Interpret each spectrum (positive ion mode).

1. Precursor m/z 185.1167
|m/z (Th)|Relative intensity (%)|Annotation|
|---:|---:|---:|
|81.0697|100|C6H9+ (C4H8O3 lost)|
|121.1008|93||
|185.1165|78|C10H17O3+ (precursor)|
|167.1061|58|C10H15O2+ (H2O lost)|
|123.1164|31|C9H15+ (CH2O3 lost)|
|67.0542|27|C5H7+ (C5H10O3 lost)|
|149.0956|21|C10H13O+ (2 H2O lost)|
|125.0593|19|C7H9O2+ (C3H8O lost)|
|93.0696|18|C7H9+ (C3H8O3 lost)|
|79.0540|14|C6H7+ (C4H10O3 lost)|
|139.0750|12|C8H11O2+ (C2H6O lost)|
|95.0853|7|C7H11+ (C3H6O3 lost)|
|139.1113|7|C9H15O+ (CH2O2 lost)|
|57.0700|6|C4H9+ (C6H8O3 lost)|
Interpretation: Ion C10H17O3+, likely [M+H]+ of C10H16O3; structure open. Confidence 0.94. RT = 468 s

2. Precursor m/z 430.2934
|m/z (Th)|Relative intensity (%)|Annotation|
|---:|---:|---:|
|214.1067|100|C10H16NO4+|
|412.2830|62|C26H38NO3+ (H2O lost)|
|182.1170|29|C10H16NO2+|
|170.1170|27|C9H16NO2+|
|161.1319|21|C12H17+|
|430.2934|19|C26H40NO4+ (precursor)|
|394.2724|17|C26H36NO2+ (2 H2O lost)|
|358.2363|17|C22H32NO3+ (C4H8O lost)|
|340.2258|15|C22H30NO2+ (C4H10O2 lost)|
|162.1353|12||
|413.2863|11||
|168.1014|10|C9H14NO2+|
|196.0962|10|C10H14NO3+|
|105.0696|8|C8H9+|
Interpretation: [M+H]+ of C26H39NO4; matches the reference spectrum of CCC(C)c1c(O)c(C(=O)C2C3C(C)CC(C)CC3C=CC2C2(C)OC2C)c(O)n1C. RT = 468 s

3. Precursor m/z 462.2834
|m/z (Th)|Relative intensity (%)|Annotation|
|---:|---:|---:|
|161.1320|100|C12H17+|
|428.2779|76||
|168.1014|63|C9H14NO2+|
|212.0911|43|C10H14NO4+|
|214.1067|37|C10H16NO4+|
|138.0182|33|C6H4NO3+|
|261.1841|33|C17H25O2+|
|410.2672|31||
|105.0696|26|C8H9+|
|69.0698|23|C5H9+|
|189.1268|21|C13H17O+|
|119.0852|19|C9H11+|
|194.0806|15|C10H12NO3+|
|429.2813|14||
Interpretation: Ion C26H40NO6+, likely [M+H]+ of C26H39NO6; structure open. Confidence 0.94. RT = 468 s

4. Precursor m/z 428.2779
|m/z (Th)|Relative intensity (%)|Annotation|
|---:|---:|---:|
|161.1319|100|C12H17+|
|168.1014|65|C9H14NO2+|
|194.1170|34|C11H16NO2+|
|105.0696|33|C8H9+|
|261.1841|21|C17H25O2+ (C9H13NO2 lost)|
|189.1268|21|C13H17O+|
|212.0911|19|C10H14NO4+|
|119.0852|19|C9H11+|
|428.2774|19|C26H38NO4+ (precursor)|
|180.1013|16|C10H14NO2+|
|194.0807|16|C10H12NO3+|
|91.0539|16|C7H7+|
|196.0963|14|C10H14NO3+|
|69.0698|13|C5H9+|
Interpretation: Ion formula C26H38NO4+; adduct and structure open. Confidence 0.98. RT = 469 s

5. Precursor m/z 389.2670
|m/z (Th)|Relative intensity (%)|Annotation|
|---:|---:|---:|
|151.0385|100|C8H7O3+|
|95.0852|70|C7H11+|
|81.0696|59|C6H9+|
|109.1008|51|C8H13+|
|371.2557|45|C24H35O3+ (H2O lost)|
|67.0541|28|C5H7+|
|69.0698|25|C5H9+|
|353.2459|22|C24H33O2+ (2 H2O lost)|
|83.0852|21|C6H11+|
|123.1164|21|C9H15+|
|161.0592|20|C10H9O2+|
|121.1008|19||
|97.1009|19|C7H13+|
|214.1069|17||
Interpretation: Ion formula C24H37O4+; adduct and structure open. Confidence 0.97. RT = 469 s

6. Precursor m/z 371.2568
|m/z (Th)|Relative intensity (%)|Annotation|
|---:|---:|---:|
|151.0385|100|C8H7O3+|
|95.0852|87|C7H11+|
|81.0696|67|C6H9+|
|109.1009|57|C8H13+|
|371.2577|47|C24H35O3+ (precursor)|
|97.1009|44|C7H13+|
|354.2423|37||
|173.1319|31|C13H17+ (C11H18O3 lost)|
|67.0541|31|C5H7+|
|156.1014|31||
|69.0698|31|C5H9+|
|123.1164|30|C9H15+|
|200.0911|29||
|83.0853|21|C6H11+|
Interpretation: Ion formula C24H35O3+; adduct and structure open. Confidence 1.00. Co-elutes with scan 5, which gives this ion as a fragment: possibly formed in the source. RT = 470 s

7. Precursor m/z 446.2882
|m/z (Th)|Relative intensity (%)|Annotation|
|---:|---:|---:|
|161.1320|100|C12H17+|
|446.2884|41|C26H40NO5+ (precursor)|
|187.1112|40|C13H15O+|
|69.0698|39|C5H9+|
|168.1014|35|C9H14NO2+|
|215.1788|33|C16H23+|
|428.2771|31|C26H38NO4+ (H2O lost)|
|105.0696|30|C8H9+|
|243.1735|26|C17H23O+|
|261.1840|24|C17H25O2+ (C9H15NO3 lost)|
|214.1066|20|C10H16NO4+|
|189.1268|19|C13H17O+|
|119.0852|17|C9H11+|
|194.1170|15|C11H16NO2+|
Interpretation: Ion formula C26H40NO5+; adduct and structure open. Confidence 1.00. RT = 471 s

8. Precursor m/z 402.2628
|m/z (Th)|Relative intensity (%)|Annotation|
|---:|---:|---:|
|170.1170|100|C9H16NO2+|
|384.2517|85|C24H34NO3+ (H2O lost)|
|402.2622|78|C24H36NO4+ (precursor)|
|366.2413|55|C24H32NO2+ (2 H2O lost)|
|205.1581|34|C14H21O+ (C10H15NO3 lost)|
|214.1068|29|C10H16NO4+ (C14H20 lost)|
|127.1114|26|C8H15O+|
|200.0912|25|C9H14NO4+|
|196.1328|19|C11H18NO2+|
|187.1475|18|C14H19+|
|109.1009|18|C8H13+|
|356.2578|17|C23H34NO2+ (CH2O2 lost)|
|168.1015|17|C9H14NO2+|
|147.1164|16|C11H15+|
Interpretation: Ion C24H36NO4+, likely [M+H]+ of C24H35NO4; structure open. Confidence 0.92. RT = 474 s

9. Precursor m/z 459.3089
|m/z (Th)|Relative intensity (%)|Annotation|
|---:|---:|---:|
|315.2307|100|C21H31O2+ (C7H12O3 lost)|
|149.1320|44|C11H17+|
|69.0698|42|C5H9+|
|191.1060|21|C12H15O2+|
|83.0853|15|C6H11+|
|316.2339|13||
|219.2100|12|C16H27+|
|125.1321|11|C9H17+|
|107.0852|11|C8H11+|
|245.1528|10|C16H21O2+|
|95.0853|10|C7H11+|
|57.0700|10|C4H9+|
|127.0750|9|C7H11O2+|
|81.0697|9|C6H9+|
Interpretation: Ion formula C28H43O5+; adduct and structure open. Confidence 0.98. RT = 475 s

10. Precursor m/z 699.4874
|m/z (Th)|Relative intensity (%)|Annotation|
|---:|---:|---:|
|210.1481|100|C12H20NO2+|
|228.1586|47|C12H22NO3+|
|100.1117|37|C6H14N+|
|200.1638|18|C11H22NO2+|
|328.2104|10|C17H30NO5+|
|682.4595|7|C36H64N3O9+ (NH3 lost)|
|211.1514|6||
|168.1012|4||
|555.3610|3|C29H51N2O8+ (C7H16N2O lost)|
|455.3099|3|C24H43N2O6+|
|229.1620|3||
|126.0909|3|C7H12NO+|
|196.1326|2||
|182.1534|2|C11H20NO+|
Interpretation: Neutral formula C36H63N3O9 ([M+NH4]+); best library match Enniatin A, SMILES N1(C)C(=O)C(C(C)C)OC(=O)C(C(C)CC)N(C)C(=O)C(C(C)C)OC(=O)C(C(C)CC)N(C)C(=O)C(C(C)C)OC(=O)C1C(C)CC. No standard was run, so an isomer is possible. RT = 475 s

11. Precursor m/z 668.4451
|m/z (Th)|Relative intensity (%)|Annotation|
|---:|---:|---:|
|210.1481|100|C12H20NO2+|
|100.1117|51|C6H14N+|
|228.1586|49|C12H22NO3+|
|196.1327|40|C11H18NO2+|
|214.1430|26|C11H20NO3+|
|200.1639|21|C11H22NO2+|
|86.0961|18|C5H12N+|
|328.2106|11|C17H30NO5+|
|186.1483|10|C10H20NO2+|
|314.1950|9|C16H28NO5+|
|541.3466|8|C28H49N2O8+ (C7H13NO lost)|
|211.1515|6||
|441.2945|5|C23H41N2O6+|
|668.4448|4|C35H62N3O9+ (precursor)|
Interpretation: Ion formula C35H62N3O9+; adduct and structure open. Confidence 1.00. RT = 476 s

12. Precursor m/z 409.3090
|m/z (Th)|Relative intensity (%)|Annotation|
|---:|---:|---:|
|173.0956|100|C12H13O+|
|69.0698|84|C5H9+|
|171.0799|39|C12H11O+|
|409.3094|39|C28H41O2+ (precursor)|
|214.1068|30||
|83.0853|25|C6H11+|
|267.1736|18|C19H23O+ (C9H18O lost)|
|265.1579|17|C19H21O+ (C9H20O lost)|
|57.0700|16|C4H9+|
|187.1112|15|C13H15O+|
|71.0490|13|C4H7O+|
|95.0853|12|C7H11+|
|81.0697|12|C6H9+|
|392.2574|11||
Interpretation: Best ion formula, uncertain: C28H41O2+. Confidence 0.59. RT = 477 s

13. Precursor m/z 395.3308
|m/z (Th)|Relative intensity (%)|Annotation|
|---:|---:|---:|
|69.0698|100|C5H9+|
|355.2232|76||
|83.0853|31|C6H11+|
|395.3301|27|C28H43O+ (precursor)|
|57.0700|19|C4H9+|
|125.1322|15|C9H17+|
|377.3190|13|C28H41+ (H2O lost)|
|251.1786|13|C19H23+ (C9H20O lost)|
|353.6999|10||
|182.1172|9||
|81.0697|9|C6H9+|
|253.1943|9|C19H25+ (C9H18O lost)|
|311.2364|8|C22H31O+ (C6H12 lost)|
|211.1476|8|C16H19+ (C12H24O lost)|
Interpretation: Ion formula C28H43O+; adduct and structure open. Confidence 0.99. RT = 477 s.
Chance of each structure: CC(C)C(C)C=CC(C)C1CC=C2C3=C(CCC21C)C1(C)CCC(O)CC1=CC3 as [M+H]+, p=0.28; Cerevisterol, CC(C)C(C)C=CC(C)C1CCC2C3=CC(O)C4(O)CC(O)CCC4(C)C3CCC21C as [M+H-2H2O]+, p=0.03; other, p=0.69

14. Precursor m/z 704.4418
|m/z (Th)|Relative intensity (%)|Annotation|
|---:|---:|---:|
|704.4421|100|C36H63N3NaO9+ (precursor)|
|350.1924|24||
|577.3439|7|C29H50N2NaO8+ (C7H13NO lost)|
|232.1301|5|C12H19NNaO2+|
|477.2919|3|C24H42N2NaO6+|
|351.1955|3||
|210.1482|2|C12H20NO2+|
|250.1406|2|C12H21NNaO3+|
|368.2027|2||
|578.3471|2||
|100.1117|1|C6H14N+|
|182.1535|1|C11H20NO+|
Interpretation: [M+Na]+ of Enniatin A (C36H63N3O9); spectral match. CCC(C)C1C(=O)OC(C(C)C)C(=O)N(C)C(C(C)CC)C(=O)OC(C(C)C)C(=O)N(C)C(C(C)CC)C(=O)OC(C(C)C)C(=O)N1C Regioisomers cannot be ruled out by MS2. RT = 478 s

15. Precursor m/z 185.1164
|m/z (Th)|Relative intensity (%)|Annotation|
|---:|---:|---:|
|81.0697|100|C6H9+ (C4H8O3 lost)|
|121.1009|92||
|185.1166|75|C10H17O3+ (precursor)|
|167.1061|55|C10H15O2+ (H2O lost)|
|123.1164|31|C9H15+ (CH2O3 lost)|
|67.0542|27|C5H7+ (C5H10O3 lost)|
|93.0697|19|C7H9+ (C3H8O3 lost)|
|125.0593|19|C7H9O2+ (C3H8O lost)|
|149.0957|18|C10H13O+ (2 H2O lost)|
|79.0540|14|C6H7+ (C4H10O3 lost)|
|139.0750|11|C8H11O2+ (C2H6O lost)|
|57.0700|8|C4H9+ (C6H8O3 lost)|
|95.0853|8|C7H11+ (C3H6O3 lost)|
|139.1114|8|C9H15O+ (CH2O2 lost)|
Interpretation: Ion C10H17O3+, likely [M+H]+ of C10H16O3; structure open. Confidence 0.94. RT = 478 s

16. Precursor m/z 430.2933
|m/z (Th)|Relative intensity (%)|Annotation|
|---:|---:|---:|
|214.1068|100|C10H16NO4+|
|412.2831|58|C26H38NO3+ (H2O lost)|
|170.1170|29|C9H16NO2+|
|182.1171|23|C10H16NO2+|
|358.2365|20|C22H32NO3+ (C4H8O lost)|
|430.2936|19|C26H40NO4+ (precursor)|
|340.2259|15|C22H30NO2+ (C4H10O2 lost)|
|394.2728|15|C26H36NO2+ (2 H2O lost)|
|413.2869|11||
|161.1320|11|C12H17+|
|215.1102|10||
|196.0962|9|C10H14NO3+|
|196.1329|7|C11H18NO2+|
|163.1477|6|C12H19+|
Interpretation: Level 2: C26H39NO4 | [M+H]+ | O=C(c1c(O)c(C(C)CC)n(C)c1O)C1C2C(C)CC(C)CC2C=CC1C1(C)OC1C. RT = 479 s

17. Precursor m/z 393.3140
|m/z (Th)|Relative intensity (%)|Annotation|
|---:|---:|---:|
|69.0698|100|C5H9+|
|393.3147|47|C28H41O+ (precursor)|
|375.3033|36|C28H39+ (H2O lost)|
|83.0853|32|C6H11+|
|267.1735|28|C19H23O+ (C9H18 lost)|
|182.1171|21||
|57.0700|20|C4H9+|
|249.1630|19|C19H21+ (C9H20O lost)|
|95.0853|18|C7H11+|
|223.1476|15|C17H19+ (C11H22O lost)|
|251.1786|15|C19H23+ (C9H18O lost)|
|81.0697|15|C6H9+|
|227.1423|13|C16H19O+ (C12H22 lost)|
|109.1009|12|C8H13+|
Interpretation: Ion formula C28H41O+; adduct and structure open. Confidence 0.96. RT = 480 s

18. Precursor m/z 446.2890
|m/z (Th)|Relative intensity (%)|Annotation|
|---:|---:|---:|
|214.1067|100|C10H16NO4+|
|161.1320|56|C12H17+|
|428.2776|30|C26H38NO4+ (H2O lost)|
|69.0698|25|C5H9+|
|410.2676|24|C26H36NO3+ (2 H2O lost)|
|105.0696|17|C8H9+|
|168.1014|17|C9H14NO2+|
|170.1171|16|C9H16NO2+|
|215.1788|14|C16H23+|
|261.1841|14|C17H25O2+ (C9H15NO3 lost)|
|119.0852|14|C9H11+|
|356.2207|13|C22H30NO3+ (C4H10O2 lost)|
|446.2873|12|C26H40NO5+ (precursor)|
|189.1268|11|C13H17O+|
Interpretation: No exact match. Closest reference: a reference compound, CCC(C)c1c(O)c(C(=O)C2C3C(C)CC(C)CC3C=CC2C2(C)OC2C)c(O)n1C ([M+H]+ 430.2952), shifted by +15.9949 (+O). 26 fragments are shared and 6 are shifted. Likely C26H39NO5, observed as [M+H]+. The link is tentative. RT = 482 s

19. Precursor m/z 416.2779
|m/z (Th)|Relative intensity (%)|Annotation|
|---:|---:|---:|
|398.2675|100|C25H36NO3+ (H2O lost)|
|200.0911|92|C9H14NO4+|
|156.1015|27|C8H14NO2+|
|168.1013|25|C9H14NO2+|
|214.1067|25|C10H16NO4+|
|399.2707|22||
|380.2569|20|C25H34NO2+ (2 H2O lost)|
|344.2207|17|C21H30NO3+ (C4H8O lost)|
|326.2102|14|C21H28NO2+ (C4H10O2 lost)|
|416.2780|14|C25H38NO4+ (precursor)|
|182.1170|11|C10H16NO2+|
|161.1319|10|C12H17+|
|170.1171|9|C9H16NO2+|
|163.1476|8|C12H19+|
Interpretation: Level 3: related to the [M+H]+ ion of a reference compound, CCC(C)c1c(O)c(C(=O)C2C3C(C)CC(C)CC3C=CC2C2(C)OC2C)c(O)n1C, with -CH2 (-14.0157 Da). 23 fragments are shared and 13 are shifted. Ion C25H38NO4+, neutral C25H37NO4. Likely change: one CH2 fewer (demethylated form or lower homolog). The formula is firmer than the structure. RT = 485 s

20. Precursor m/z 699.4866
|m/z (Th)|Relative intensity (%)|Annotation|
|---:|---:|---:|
|210.1482|100|C12H20NO2+|
|228.1586|47|C12H22NO3+|
|100.1117|35|C6H14N+|
|200.1639|19|C11H22NO2+|
|328.2105|14|C17H30NO5+|
|682.4600|12|C36H64N3O9+ (NH3 lost)|
|555.3616|7|C29H51N2O8+ (C7H16N2O lost)|
|455.3099|4|C24H43N2O6+|
|211.1515|4||
|428.2624|2|C22H38NO7+|
|229.1619|2||
|182.1534|2|C11H20NO+|
|683.4632|1||
Interpretation: [M+NH4]+ of Enniatin A (C36H63N3O9); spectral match. CCC(C)C1C(=O)OC(C(C)C)C(=O)N(C)C(C(C)CC)C(=O)OC(C(C)C)C(=O)N(C)C(C(C)CC)C(=O)OC(C(C)C)C(=O)N1C Regioisomers cannot be ruled out by MS2. RT = 486 s

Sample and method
Species: Alternaria
Mass spectrometer: Q Exactive
Study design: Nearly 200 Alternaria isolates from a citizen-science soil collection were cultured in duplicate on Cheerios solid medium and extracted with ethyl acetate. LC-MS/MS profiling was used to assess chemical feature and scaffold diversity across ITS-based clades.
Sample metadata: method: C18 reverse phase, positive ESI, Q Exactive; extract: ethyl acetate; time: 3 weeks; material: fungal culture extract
Data set: Chemical and Genetic Fungal Diversity
